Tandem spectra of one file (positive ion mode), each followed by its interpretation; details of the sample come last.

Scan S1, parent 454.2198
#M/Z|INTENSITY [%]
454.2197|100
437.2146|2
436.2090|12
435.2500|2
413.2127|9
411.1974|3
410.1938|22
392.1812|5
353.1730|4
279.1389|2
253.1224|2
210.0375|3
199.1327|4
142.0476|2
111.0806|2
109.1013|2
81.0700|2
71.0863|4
C24H33NNaO6+; most likely C24H33NO6 as [M+Na]+. No structure assigned. Estimated probability 0.95. Observed at 267 s.
Peak formulas, by exact mass: m/z 454.2197 C24H33NNaO6+ precursor | m/z 436.2090 C24H31NNaO5+ (loss of H2O) | m/z 410.1938 C22H29NNaO5+ (loss of C2H4O) | m/z 353.1730 C20H26NaO4+ | m/z 279.1389 C19H19O2+ | m/z 253.1224 C17H17O2+ | m/z 210.0375 C7H9NNaO5+ | m/z 199.1327 C11H19O3+ | m/z 142.0476 C4H9NNaO3+ | m/z 111.0806 C7H11O+ | m/z 109.1013 C8H13+ | m/z 81.0700 C6H9+ | m/z 71.0863 C5H11+

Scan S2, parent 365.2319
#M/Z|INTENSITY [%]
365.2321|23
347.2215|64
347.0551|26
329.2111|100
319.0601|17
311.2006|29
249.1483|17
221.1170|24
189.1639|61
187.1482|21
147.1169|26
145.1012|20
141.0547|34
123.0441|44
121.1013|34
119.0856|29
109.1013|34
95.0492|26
The ion is C21H33O5+. Estimated probability 1.00. Observed at 268 s.
Peak formulas, by exact mass: m/z 365.2321 C21H33O5+ precursor | m/z 347.2215 C21H31O4+ (loss of H2O) | m/z 329.2111 C21H29O3+ (loss of 2 H2O) | m/z 311.2006 C21H27O2+ (loss of 3 H2O) | m/z 249.1483 C15H21O3+ | m/z 221.1170 C13H17O3+ | m/z 189.1639 C14H21+ | m/z 187.1482 C14H19+ | m/z 147.1169 C11H15+ | m/z 145.1012 C11H13+ | m/z 141.0547 C7H9O3+ | m/z 123.0441 C7H7O2+ | m/z 119.0856 C9H11+ | m/z 109.1013 C8H13+ | m/z 95.0492 C6H7O+

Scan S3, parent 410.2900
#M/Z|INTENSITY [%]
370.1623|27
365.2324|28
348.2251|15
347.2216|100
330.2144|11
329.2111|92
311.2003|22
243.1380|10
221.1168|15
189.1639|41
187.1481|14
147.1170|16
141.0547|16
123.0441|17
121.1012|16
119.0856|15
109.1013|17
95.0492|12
C23H40NO5+; most likely C23H36O5 as [M+NH4]+. No structure assigned. Estimated probability 0.96. Observed at 270 s.
Peak formulas, by exact mass: m/z 365.2324 C21H33O5+ (loss of C2H7N) | m/z 347.2216 C21H31O4+ (loss of C2H9NO) | m/z 329.2111 C21H29O3+ (loss of C2H11NO2) | m/z 311.2003 C21H27O2+ (loss of C2H13NO3) | m/z 221.1168 C13H17O3+ | m/z 189.1639 C14H21+ | m/z 187.1481 C14H19+ | m/z 147.1170 C11H15+ | m/z 141.0547 C7H9O3+ | m/z 123.0441 C7H7O2+ | m/z 119.0856 C9H11+ | m/z 109.1013 C8H13+ | m/z 95.0492 C6H7O+

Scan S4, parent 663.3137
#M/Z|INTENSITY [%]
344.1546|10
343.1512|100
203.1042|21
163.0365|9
The ion is C36H48NaO10+. Estimated probability 0.92. Observed at 270 s.
Peak formulas, by exact mass: m/z 343.1512 C18H24NaO5+ | m/z 203.1042 C11H16NaO2+ | m/z 163.0365 C7H8NaO3+

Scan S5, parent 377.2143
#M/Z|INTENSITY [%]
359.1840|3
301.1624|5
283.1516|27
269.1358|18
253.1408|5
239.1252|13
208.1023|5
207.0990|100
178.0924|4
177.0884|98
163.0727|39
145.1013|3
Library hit: COCN(CO)c1nc(N(COC)COC)nc(N(COC)COC)n1; C14H28N6O6; [M+H]+. Observed at 272 s.
Peak formulas, by exact mass: m/z 301.1624 C11H21N6O4+ (loss of C3H8O2) | m/z 283.1516 C11H19N6O3+ (loss of C3H10O3) | m/z 207.0990 C8H11N6O+ | m/z 177.0884 C7H9N6+ | m/z 163.0727 C6H7N6+

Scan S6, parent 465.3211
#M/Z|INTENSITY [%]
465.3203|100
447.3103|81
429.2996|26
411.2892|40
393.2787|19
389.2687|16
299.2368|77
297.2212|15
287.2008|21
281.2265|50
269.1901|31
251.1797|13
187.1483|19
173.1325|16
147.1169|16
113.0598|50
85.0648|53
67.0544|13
The ion is C27H45O6+. Estimated probability 1.00. Observed at 275 s.
Peak formulas, by exact mass: m/z 465.3203 C27H45O6+ precursor | m/z 447.3103 C27H43O5+ (loss of H2O) | m/z 429.2996 C27H41O4+ (loss of 2 H2O) | m/z 411.2892 C27H39O3+ (loss of 3 H2O) | m/z 393.2787 C27H37O2+ (loss of H8O4) | m/z 389.2687 C24H37O4+ (loss of C3H8O2) | m/z 299.2368 C21H31O+ | m/z 287.2008 C19H27O2+ | m/z 251.1797 C19H23+ | m/z 187.1483 C14H19+ | m/z 173.1325 C13H17+ | m/z 147.1169 C11H15+ | m/z 113.0598 C6H9O2+ | m/z 85.0648 C5H9O+ | m/z 67.0544 C5H7+

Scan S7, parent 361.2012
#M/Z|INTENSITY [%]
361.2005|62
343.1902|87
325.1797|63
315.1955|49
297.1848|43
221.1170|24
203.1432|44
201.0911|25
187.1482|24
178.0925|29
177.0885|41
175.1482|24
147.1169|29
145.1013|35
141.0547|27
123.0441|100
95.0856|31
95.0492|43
The ion is C21H29O5+. Likely class: Prenol lipids. Estimated probability 1.00. Observed at 275 s.
Peak formulas, by exact mass: m/z 361.2005 C21H29O5+ precursor | m/z 343.1902 C21H27O4+ (loss of H2O) | m/z 325.1797 C21H25O3+ (loss of 2 H2O) | m/z 315.1955 C20H27O3+ (loss of CH2O2) | m/z 297.1848 C20H25O2+ (loss of CH2O2 + H2O) | m/z 221.1170 C13H17O3+ | m/z 203.1432 C14H19O+ | m/z 201.0911 C13H13O2+ | m/z 187.1482 C14H19+ | m/z 175.1482 C13H19+ | m/z 147.1169 C11H15+ | m/z 145.1013 C11H13+ | m/z 141.0547 C7H9O3+ | m/z 123.0441 C7H7O2+ | m/z 95.0856 C7H11+ | m/z 95.0492 C6H7O+

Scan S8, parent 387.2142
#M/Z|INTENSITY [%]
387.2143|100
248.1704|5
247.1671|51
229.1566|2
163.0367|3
C21H32NaO5+; most likely C21H32O5 as [M+Na]+. No structure assigned. Estimated probability 0.98. Observed at 276 s.
Structure candidates for C21H32O5 [M+Na]+, most likely first: Talarolutin B, CC1CC(=O)C2=C(O1)OC1(C)CCC3C(C)(C)C(O)CC(O)C3(C)C1C2: 22% | Tricycloalternarene 6a, CC(CCC(O)C(C)(C)O)C1=CCC2(C)OC3=C(CC12)C(=O)CCC3O: 11% | Tricycloalternarene E, CC(CO)CCCC(C)C1=CCC2(C)OC3=C(CC12O)C(=O)C(O)CC3: 11% | Tricycloalternarene 6b, CC(CCC(O)C(C)(C)O)C1=CCC2(C)OC3=C(CC12)C(=O)C(O)CC3: 8% | other: 48%
Peak formulas, by exact mass: m/z 387.2143 C21H32NaO5+ precursor | m/z 247.1671 C14H24NaO2+ | m/z 163.0367 C7H8NaO3+

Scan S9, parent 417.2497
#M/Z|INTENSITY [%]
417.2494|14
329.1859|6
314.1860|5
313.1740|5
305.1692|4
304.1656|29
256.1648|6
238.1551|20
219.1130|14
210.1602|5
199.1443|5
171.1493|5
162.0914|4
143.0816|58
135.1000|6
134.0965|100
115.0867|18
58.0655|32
C22H33N4O4+; most likely C22H32N4O4 as [M+H]+. No structure assigned. Likely class: Carboxylic acids and derivatives. Estimated probability 1.00. Observed at 277 s.
Structure candidates for C22H32N4O4 [M+H]+, most likely first: CC(C)CC1N=C(O)C(C)N(C)C(=O)CN=C(O)C(Cc2ccccc2)N(C)C1=O: 14% | CC(C)CC1NC(=O)C(Cc2ccccc2)N(C)C(=O)CNC(=O)C(C)N(C)C1=O (in silico): 3% | other: 83%
Peak formulas, by exact mass: m/z 417.2494 C22H33N4O4+ precursor | m/z 329.1859 C19H25N2O3+ (loss of C3H8N2O) | m/z 314.1860 C18H24N3O2+ | m/z 304.1656 C16H22N3O3+ | m/z 256.1648 C12H22N3O3+ | m/z 238.1551 C12H20N3O2+ | m/z 219.1130 C12H15N2O2+ | m/z 210.1602 C11H20N3O+ | m/z 199.1443 C10H19N2O2+ | m/z 171.1493 C9H19N2O+ | m/z 162.0914 C10H12NO+ | m/z 143.0816 C6H11N2O2+ | m/z 134.0965 C9H12N+ | m/z 115.0867 C5H11N2O+ | m/z 58.0655 C3H8N+

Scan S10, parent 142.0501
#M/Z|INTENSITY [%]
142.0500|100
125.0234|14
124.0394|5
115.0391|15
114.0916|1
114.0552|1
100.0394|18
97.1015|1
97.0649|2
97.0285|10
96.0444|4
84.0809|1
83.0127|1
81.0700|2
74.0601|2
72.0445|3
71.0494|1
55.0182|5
The ion is C6H8NO3+. Estimated probability 0.99. Observed at 277 s.
Peak formulas, by exact mass: m/z 142.0500 C6H8NO3+ precursor | m/z 125.0234 C6H5O3+ (loss of NH3) | m/z 124.0394 C6H6NO2+ (loss of H2O) | m/z 115.0391 C5H7O3+ (loss of HCN) | m/z 114.0552 C5H8NO2+ (loss of CO) | m/z 100.0394 C4H6NO2+ (loss of C2H2O) | m/z 97.0285 C5H5O2+ (loss of CH3NO) | m/z 96.0444 C5H6NO+ (loss of CH2O2) | m/z 83.0127 C4H3O2+ (loss of C2H5NO) | m/z 72.0445 C3H6NO+ (loss of C3H2O2) | m/z 71.0494 C4H7O+ (loss of C2HNO2) | m/z 55.0182 C3H3O+ (loss of C3H5NO2)

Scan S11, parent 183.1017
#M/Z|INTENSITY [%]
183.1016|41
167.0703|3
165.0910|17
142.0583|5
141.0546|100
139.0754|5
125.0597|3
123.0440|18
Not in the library, but it fragments like 2-Methyl-5-(prop-1-en-2-yl)cyclohex-3-enone (C=C(C)C1C=CC(C)C(=O)C1) offset by +31.9898 = +O2. 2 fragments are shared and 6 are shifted. Likely C10H14O3, observed as [M+H]+. Likely change: two more oxygens. The scaffold is a hypothesis. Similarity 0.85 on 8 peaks. Observed at 279 s.
Peak formulas, by exact mass: m/z 183.1016 C10H15O3+ precursor | m/z 165.0910 C10H13O2+ (loss of H2O) | m/z 141.0546 C7H9O3+ (loss of C3H6) | m/z 139.0754 C8H11O2+ (loss of C2H4O) | m/z 125.0597 C7H9O2+ (loss of C3H6O) | m/z 123.0440 C7H7O2+ (loss of C3H8O)

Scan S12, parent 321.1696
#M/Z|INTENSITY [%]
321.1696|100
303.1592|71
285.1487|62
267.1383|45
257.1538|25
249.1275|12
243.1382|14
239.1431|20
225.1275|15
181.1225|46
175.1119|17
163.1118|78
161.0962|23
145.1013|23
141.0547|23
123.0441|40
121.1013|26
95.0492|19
C18H25O5+; most likely C18H24O5 as [M+H]+. No structure assigned. Estimated probability 0.97. Observed at 280 s.
Structure candidates for C18H24O5 [M+H]+, most likely first: CC12CCC3C(CCC4(O)C(O)C(=O)C=CC34O)C1CCC2=O: 4% | Tricycloalternarene L, CC(CCC(=O)O)C1=CCC2(C)OC3=C(CC12)C(=O)CCC3O: 3% | Tricycloalternarene a, CC(CCC(=O)O)C1=CCC2(C)OC3=C(CC12)C(=O)C(O)CC3: 3% | other: 90%
Peak formulas, by exact mass: m/z 321.1696 C18H25O5+ precursor | m/z 303.1592 C18H23O4+ (loss of H2O) | m/z 285.1487 C18H21O3+ (loss of 2 H2O) | m/z 267.1383 C18H19O2+ (loss of 3 H2O) | m/z 257.1538 C17H21O2+ (loss of CH2O2 + H2O) | m/z 249.1275 C18H17O+ (loss of H8O4) | m/z 243.1382 C16H19O2+ (loss of C2H6O3) | m/z 239.1431 C17H19O+ (loss of CH6O4) | m/z 225.1275 C16H17O+ (loss of C2H8O4) | m/z 181.1225 C11H17O2+ | m/z 175.1119 C12H15O+ | m/z 163.1118 C11H15O+ | m/z 161.0962 C11H13O+ | m/z 145.1013 C11H13+ | m/z 141.0547 C7H9O3+ | m/z 123.0441 C7H7O2+ | m/z 95.0492 C6H7O+

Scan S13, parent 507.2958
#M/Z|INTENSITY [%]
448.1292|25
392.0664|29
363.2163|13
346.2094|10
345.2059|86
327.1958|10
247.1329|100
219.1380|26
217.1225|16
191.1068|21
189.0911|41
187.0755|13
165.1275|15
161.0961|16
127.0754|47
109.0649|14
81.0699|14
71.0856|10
The ion is C28H43O8+. Estimated probability 0.94. Observed at 282 s.
Peak formulas, by exact mass: m/z 363.2163 C21H31O5+ | m/z 345.2059 C21H29O4+ | m/z 327.1958 C21H27O3+ | m/z 247.1329 C15H19O3+ | m/z 219.1380 C14H19O2+ | m/z 217.1225 C14H17O2+ | m/z 191.1068 C12H15O2+ | m/z 189.0911 C12H13O2+ | m/z 187.0755 C12H11O2+ | m/z 165.1275 C11H17O+ | m/z 161.0961 C11H13O+ | m/z 127.0754 C7H11O2+ | m/z 109.0649 C7H9O+ | m/z 81.0699 C6H9+ | m/z 71.0856 C5H11+

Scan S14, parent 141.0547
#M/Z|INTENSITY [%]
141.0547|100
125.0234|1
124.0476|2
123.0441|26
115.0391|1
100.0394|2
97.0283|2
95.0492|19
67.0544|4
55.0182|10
The ion is C7H9O3+. Estimated probability 1.00. Observed at 282 s.
Peak formulas, by exact mass: m/z 141.0547 C7H9O3+ precursor | m/z 125.0234 C6H5O3+ (loss of CH4) | m/z 123.0441 C7H7O2+ (loss of H2O) | m/z 115.0391 C5H7O3+ (loss of C2H2) | m/z 97.0283 C5H5O2+ (loss of C2H4O) | m/z 95.0492 C6H7O+ (loss of CH2O2) | m/z 67.0544 C5H7+ (loss of C2H2O3) | m/z 55.0182 C3H3O+ (loss of C4H6O2)

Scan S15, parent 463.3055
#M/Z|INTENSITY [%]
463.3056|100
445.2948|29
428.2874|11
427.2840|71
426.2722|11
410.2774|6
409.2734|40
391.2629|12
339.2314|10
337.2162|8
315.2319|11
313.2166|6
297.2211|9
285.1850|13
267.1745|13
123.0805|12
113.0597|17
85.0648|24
C27H43O6+; most likely C27H42O6 as [M+H]+. No structure assigned. Estimated probability 0.92. Observed at 285 s.
Peak formulas, by exact mass: m/z 463.3056 C27H43O6+ precursor | m/z 445.2948 C27H41O5+ (loss of H2O) | m/z 427.2840 C27H39O4+ (loss of 2 H2O) | m/z 409.2734 C27H37O3+ (loss of 3 H2O) | m/z 391.2629 C27H35O2+ (loss of H8O4) | m/z 315.2319 C21H31O2+ | m/z 313.2166 C21H29O2+ | m/z 297.2211 C21H29O+ | m/z 285.1850 C19H25O2+ | m/z 123.0805 C8H11O+ | m/z 113.0597 C6H9O2+ | m/z 85.0648 C5H9O+

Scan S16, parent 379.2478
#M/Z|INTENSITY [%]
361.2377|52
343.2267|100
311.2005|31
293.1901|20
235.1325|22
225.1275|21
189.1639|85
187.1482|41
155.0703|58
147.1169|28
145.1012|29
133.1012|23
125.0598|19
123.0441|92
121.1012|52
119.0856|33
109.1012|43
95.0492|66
The ion is C22H35O5+. Estimated probability 1.00. Observed at 285 s.
Peak formulas, by exact mass: m/z 361.2377 C22H33O4+ (loss of H2O) | m/z 343.2267 C22H31O3+ (loss of 2 H2O) | m/z 311.2005 C21H27O2+ (loss of CH8O3) | m/z 293.1901 C21H25O+ (loss of CH10O4) | m/z 235.1325 C14H19O3+ | m/z 189.1639 C14H21+ | m/z 187.1482 C14H19+ | m/z 155.0703 C8H11O3+ | m/z 147.1169 C11H15+ | m/z 145.1012 C11H13+ | m/z 133.1012 C10H13+ | m/z 125.0598 C7H9O2+ | m/z 123.0441 C7H7O2+ | m/z 119.0856 C9H11+ | m/z 109.1012 C8H13+ | m/z 95.0492 C6H7O+

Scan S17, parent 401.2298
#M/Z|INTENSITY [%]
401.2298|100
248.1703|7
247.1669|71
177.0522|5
C22H34NaO5+; most likely C22H34O5 as [M+Na]+. No structure assigned. Likely class: Prenol lipids. Estimated probability 1.00. Observed at 286 s.
Structure candidates for C22H34O5 [M+Na]+, most likely first: Tricycloalternarene 7b, COC1CCC2=C(CC3C(C(C)CCC(O)C(C)(C)O)=CCC3(C)O2)C1=O: 9% | Tricycloalternarene 7a, COC1CCC(=O)C2=C1OC1(C)CC=C(C(C)CCC(O)C(C)(C)O)C1C2: 7% | other: 84%
Peak formulas, by exact mass: m/z 401.2298 C22H34NaO5+ precursor | m/z 247.1669 C14H24NaO2+ | m/z 177.0522 C8H10NaO3+

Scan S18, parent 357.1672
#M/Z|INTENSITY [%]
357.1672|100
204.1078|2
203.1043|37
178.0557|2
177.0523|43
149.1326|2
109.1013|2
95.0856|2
C19H26NaO5+; most likely C19H26O5 as [M+Na]+. No structure assigned. Estimated probability 0.92. Observed at 286 s.
Peak formulas, by exact mass: m/z 357.1672 C19H26NaO5+ precursor | m/z 203.1043 C11H16NaO2+ | m/z 177.0523 C8H10NaO3+ | m/z 149.1326 C11H17+

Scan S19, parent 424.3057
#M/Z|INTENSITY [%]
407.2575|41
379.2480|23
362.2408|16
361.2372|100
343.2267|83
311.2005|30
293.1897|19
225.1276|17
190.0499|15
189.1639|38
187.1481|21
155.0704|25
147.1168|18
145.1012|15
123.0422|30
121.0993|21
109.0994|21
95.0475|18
C24H42NO5+; most likely C24H38O5 as [M+NH4]+. No structure assigned. Estimated probability 0.95. Observed at 287 s.
Peak formulas, by exact mass: m/z 379.2480 C22H35O5+ (loss of C2H7N) | m/z 361.2372 C22H33O4+ (loss of C2H9NO) | m/z 343.2267 C22H31O3+ (loss of C2H11NO2) | m/z 311.2005 C21H27O2+ | m/z 293.1897 C21H25O+ | m/z 225.1276 C16H17O+ | m/z 190.0499 C10H8NO3+ | m/z 189.1639 C14H21+ | m/z 187.1481 C14H19+ | m/z 155.0704 C8H11O3+ | m/z 147.1168 C11H15+ | m/z 145.1012 C11H13+

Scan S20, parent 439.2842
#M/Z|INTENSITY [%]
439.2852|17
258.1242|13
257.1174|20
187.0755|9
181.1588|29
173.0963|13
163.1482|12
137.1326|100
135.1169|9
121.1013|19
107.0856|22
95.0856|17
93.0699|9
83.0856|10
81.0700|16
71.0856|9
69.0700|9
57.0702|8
The ion is C28H39O4+. Estimated probability 0.97. Observed at 287 s.
Peak formulas, by exact mass: m/z 439.2852 C28H39O4+ precursor | m/z 258.1242 C16H18O3+• | m/z 257.1174 C16H17O3+ | m/z 187.0755 C12H11O2+ | m/z 181.1588 C12H21O+ | m/z 173.0963 C12H13O+ | m/z 163.1482 C12H19+ | m/z 137.1326 C10H17+ | m/z 135.1169 C10H15+ | m/z 107.0856 C8H11+ | m/z 95.0856 C7H11+ | m/z 93.0699 C7H9+ | m/z 83.0856 C6H11+ | m/z 81.0700 C6H9+ | m/z 71.0856 C5H11+ | m/z 69.0700 C5H9+ | m/z 57.0702 C4H9+

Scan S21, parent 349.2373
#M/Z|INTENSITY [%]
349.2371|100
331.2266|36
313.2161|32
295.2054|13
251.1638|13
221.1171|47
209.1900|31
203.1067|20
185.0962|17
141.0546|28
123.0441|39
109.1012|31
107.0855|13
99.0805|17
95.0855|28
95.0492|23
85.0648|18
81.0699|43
The ion is C21H33O4+. Estimated probability 1.00. Observed at 288 s.
Peak formulas, by exact mass: m/z 349.2371 C21H33O4+ precursor | m/z 331.2266 C21H31O3+ (loss of H2O) | m/z 313.2161 C21H29O2+ (loss of 2 H2O) | m/z 295.2054 C21H27O+ (loss of 3 H2O) | m/z 251.1638 C15H23O3+ (loss of C6H10O) | m/z 221.1171 C13H17O3+ | m/z 209.1900 C14H25O+ | m/z 203.1067 C13H15O2+ | m/z 185.0962 C13H13O+ | m/z 141.0546 C7H9O3+ | m/z 123.0441 C7H7O2+ | m/z 109.1012 C8H13+ | m/z 107.0855 C8H11+ | m/z 99.0805 C6H11O+ | m/z 95.0855 C7H11+ | m/z 95.0492 C6H7O+ | m/z 85.0648 C5H9O+ | m/z 81.0699 C6H9+

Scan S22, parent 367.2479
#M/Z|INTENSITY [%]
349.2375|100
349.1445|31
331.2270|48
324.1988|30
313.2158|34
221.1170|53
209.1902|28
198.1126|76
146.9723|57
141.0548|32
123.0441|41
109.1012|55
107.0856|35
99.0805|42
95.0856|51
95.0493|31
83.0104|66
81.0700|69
The ion is C21H35O5+. Estimated probability 0.99. Observed at 289 s.
Structure candidates for C21H34O5 [M+H]+, most likely first: Cortolone, CC12CCC(O)CC1CCC1C2C(=O)CC2(C)C1CCC2(O)C(O)CO: 25% | Muronic acid, C=C1C(=O)OC(CCCCCCCCCCCCCC(C)=O)C1C(=O)O: 6% | COC(=O)C=C(C)CCC1C(O)(C=O)CCC2C(C)(C)C(O)CCC12C: 4% | other: 65%
Peak formulas, by exact mass: m/z 349.2375 C21H33O4+ (loss of H2O) | m/z 331.2270 C21H31O3+ (loss of 2 H2O) | m/z 313.2158 C21H29O2+ (loss of 3 H2O) | m/z 221.1170 C13H17O3+ | m/z 209.1902 C14H25O+ | m/z 141.0548 C7H9O3+ | m/z 123.0441 C7H7O2+ | m/z 109.1012 C8H13+ | m/z 107.0856 C8H11+ | m/z 99.0805 C6H11O+ | m/z 95.0856 C7H11+ | m/z 95.0493 C6H7O+ | m/z 81.0700 C6H9+

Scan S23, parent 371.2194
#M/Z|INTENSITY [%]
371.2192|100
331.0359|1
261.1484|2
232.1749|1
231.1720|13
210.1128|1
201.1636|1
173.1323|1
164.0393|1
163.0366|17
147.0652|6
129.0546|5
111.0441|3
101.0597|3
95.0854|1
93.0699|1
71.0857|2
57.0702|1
C21H32NaO4+; most likely C21H32O4 as [M+Na]+. No structure assigned. Estimated probability 0.93. Observed at 289 s.
Peak formulas, by exact mass: m/z 371.2192 C21H32NaO4+ precursor | m/z 261.1484 C16H21O3+ | m/z 231.1720 C14H24NaO+ | m/z 201.1636 C15H21+ | m/z 173.1323 C13H17+ | m/z 163.0366 C7H8NaO3+ | m/z 147.0652 C6H11O4+ | m/z 129.0546 C6H9O3+ | m/z 111.0441 C6H7O2+ | m/z 101.0597 C5H9O2+ | m/z 95.0854 C7H11+ | m/z 93.0699 C7H9+ | m/z 71.0857 C5H11+ | m/z 57.0702 C4H9+

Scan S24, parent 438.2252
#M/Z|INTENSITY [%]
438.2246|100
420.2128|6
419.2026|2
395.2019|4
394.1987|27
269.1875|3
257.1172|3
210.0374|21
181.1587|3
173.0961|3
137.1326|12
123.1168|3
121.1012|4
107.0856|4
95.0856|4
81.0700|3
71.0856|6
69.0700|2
C24H33NNaO5+; most likely C24H33NO5 as [M+Na]+. No structure assigned. Estimated probability 0.92. Observed at 289 s.
Peak formulas, by exact mass: m/z 438.2246 C24H33NNaO5+ precursor | m/z 394.1987 C22H29NNaO4+ (loss of C2H4O) | m/z 269.1875 C17H26NaO+ | m/z 257.1172 C16H17O3+ | m/z 210.0374 C7H9NNaO5+ | m/z 181.1587 C12H21O+ | m/z 173.0961 C12H13O+ | m/z 137.1326 C10H17+ | m/z 123.1168 C9H15+ | m/z 107.0856 C8H11+ | m/z 95.0856 C7H11+ | m/z 81.0700 C6H9+ | m/z 71.0856 C5H11+ | m/z 69.0700 C5H9+

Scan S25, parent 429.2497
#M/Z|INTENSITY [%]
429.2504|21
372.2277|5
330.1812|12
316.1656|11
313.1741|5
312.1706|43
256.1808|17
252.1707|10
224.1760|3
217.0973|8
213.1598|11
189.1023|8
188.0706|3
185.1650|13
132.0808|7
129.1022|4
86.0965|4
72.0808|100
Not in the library, but it fragments like Tentoxin (CC(C)CC1NC(=O)C(C)N(C)C(=O)CNC(=O)C(=Cc2ccccc2)N(C)C1=O) offset by +14.0157 = +CH2. 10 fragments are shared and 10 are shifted. Formula C23H32N4O4, [M+H]+. Treat the relationship as a lead only. Observed at 290 s.
Peak formulas, by exact mass: m/z 429.2504 C23H33N4O4+ precursor | m/z 372.2277 C21H30N3O3+ (loss of C2H3NO) | m/z 330.1812 C18H24N3O3+ (loss of C5H9NO) | m/z 316.1656 C17H22N3O3+ | m/z 312.1706 C18H22N3O2+ | m/z 256.1808 C16H22N3+ | m/z 252.1707 C13H22N3O2+ | m/z 224.1760 C12H22N3O+ | m/z 217.0973 C12H13N2O2+ | m/z 213.1598 C11H21N2O2+ | m/z 189.1023 C11H13N2O+ | m/z 188.0706 C11H10NO2+ | m/z 185.1650 C10H21N2O+ | m/z 132.0808 C9H10N+ | m/z 129.1022 C6H13N2O+ | m/z 86.0965 C5H12N+ | m/z 72.0808 C4H10N+

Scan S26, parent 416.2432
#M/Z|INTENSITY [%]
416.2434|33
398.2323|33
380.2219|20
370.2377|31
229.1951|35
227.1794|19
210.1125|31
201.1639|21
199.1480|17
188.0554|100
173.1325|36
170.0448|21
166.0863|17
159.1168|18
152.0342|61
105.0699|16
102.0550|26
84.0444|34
C24H34NO5+; most likely C24H33NO5 as [M+H]+. No structure assigned. Estimated probability 0.99. Observed at 290 s.
Peak formulas, by exact mass: m/z 416.2434 C24H34NO5+ precursor | m/z 398.2323 C24H32NO4+ (loss of H2O) | m/z 380.2219 C24H30NO3+ (loss of 2 H2O) | m/z 370.2377 C23H32NO3+ (loss of CH2O2) | m/z 229.1951 C17H25+ | m/z 227.1794 C17H23+ | m/z 210.1125 C11H16NO3+ | m/z 201.1639 C15H21+ | m/z 199.1480 C15H19+ | m/z 188.0554 C7H10NO5+ | m/z 173.1325 C13H17+ | m/z 170.0448 C7H8NO4+ | m/z 166.0863 C9H12NO2+ | m/z 159.1168 C12H15+ | m/z 152.0342 C7H6NO3+ | m/z 105.0699 C8H9+ | m/z 102.0550 C4H8NO2+ | m/z 84.0444 C4H6NO+

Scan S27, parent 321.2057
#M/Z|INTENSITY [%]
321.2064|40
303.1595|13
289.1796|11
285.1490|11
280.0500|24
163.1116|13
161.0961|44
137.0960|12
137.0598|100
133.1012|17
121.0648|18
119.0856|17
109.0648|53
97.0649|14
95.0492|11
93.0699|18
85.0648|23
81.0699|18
The ion is C19H29O4+. Estimated probability 1.00. Observed at 291 s.
Peak formulas, by exact mass: m/z 321.2064 C19H29O4+ precursor | m/z 289.1796 C18H25O3+ (loss of CH4O) | m/z 163.1116 C11H15O+ | m/z 161.0961 C11H13O+ | m/z 137.0960 C9H13O+ | m/z 137.0598 C8H9O2+ | m/z 133.1012 C10H13+ | m/z 121.0648 C8H9O+ | m/z 119.0856 C9H11+ | m/z 109.0648 C7H9O+ | m/z 97.0649 C6H9O+ | m/z 95.0492 C6H7O+ | m/z 93.0699 C7H9+ | m/z 85.0648 C5H9O+ | m/z 81.0699 C6H9+

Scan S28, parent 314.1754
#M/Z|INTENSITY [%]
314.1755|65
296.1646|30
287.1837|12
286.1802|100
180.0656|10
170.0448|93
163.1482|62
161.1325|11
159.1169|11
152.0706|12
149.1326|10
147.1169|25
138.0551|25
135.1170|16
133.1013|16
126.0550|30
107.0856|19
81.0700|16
The ion is C19H24NO3+. Estimated probability 0.95. Observed at 292 s.
Peak formulas, by exact mass: m/z 314.1755 C19H24NO3+ precursor | m/z 296.1646 C19H22NO2+ (loss of H2O) | m/z 286.1802 C18H24NO2+ (loss of CO) | m/z 180.0656 C9H10NO3+ | m/z 163.1482 C12H19+ | m/z 161.1325 C12H17+ | m/z 159.1169 C12H15+ | m/z 152.0706 C8H10NO2+ | m/z 149.1326 C11H17+ | m/z 147.1169 C11H15+ | m/z 138.0551 C7H8NO2+ | m/z 135.1170 C10H15+ | m/z 133.1013 C10H13+ | m/z 126.0550 C6H8NO2+ | m/z 107.0856 C8H11+ | m/z 81.0700 C6H9+

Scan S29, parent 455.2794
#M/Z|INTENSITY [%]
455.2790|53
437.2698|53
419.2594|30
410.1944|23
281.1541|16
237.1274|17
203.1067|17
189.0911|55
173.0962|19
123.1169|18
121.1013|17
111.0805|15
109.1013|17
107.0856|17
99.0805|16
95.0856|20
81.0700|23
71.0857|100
The ion is C28H39O5+. Estimated probability 0.99. Observed at 294 s.
Peak formulas, by exact mass: m/z 455.2790 C28H39O5+ precursor | m/z 437.2698 C28H37O4+ (loss of H2O) | m/z 419.2594 C28H35O3+ (loss of 2 H2O) | m/z 281.1541 C19H21O2+ | m/z 237.1274 C17H17O+ | m/z 203.1067 C13H15O2+ | m/z 189.0911 C12H13O2+ | m/z 173.0962 C12H13O+ | m/z 123.1169 C9H15+ | m/z 111.0805 C7H11O+ | m/z 109.1013 C8H13+ | m/z 107.0856 C8H11+ | m/z 99.0805 C6H11O+ | m/z 95.0856 C7H11+ | m/z 81.0700 C6H9+ | m/z 71.0857 C5H11+

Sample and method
Source: Alternaria
MS platform: Q Exactive
Preparation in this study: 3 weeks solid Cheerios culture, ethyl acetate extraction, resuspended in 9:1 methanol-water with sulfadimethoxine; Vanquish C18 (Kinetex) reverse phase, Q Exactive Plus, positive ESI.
This injection: time: 3 weeks; extract: ethyl acetate; material: fungal culture extract; method: C18 reverse phase, positive ESI, Q Exactive
Study: Chemical and Genetic Fungal Diversity
Tags: LCMS, ALTERNARIA
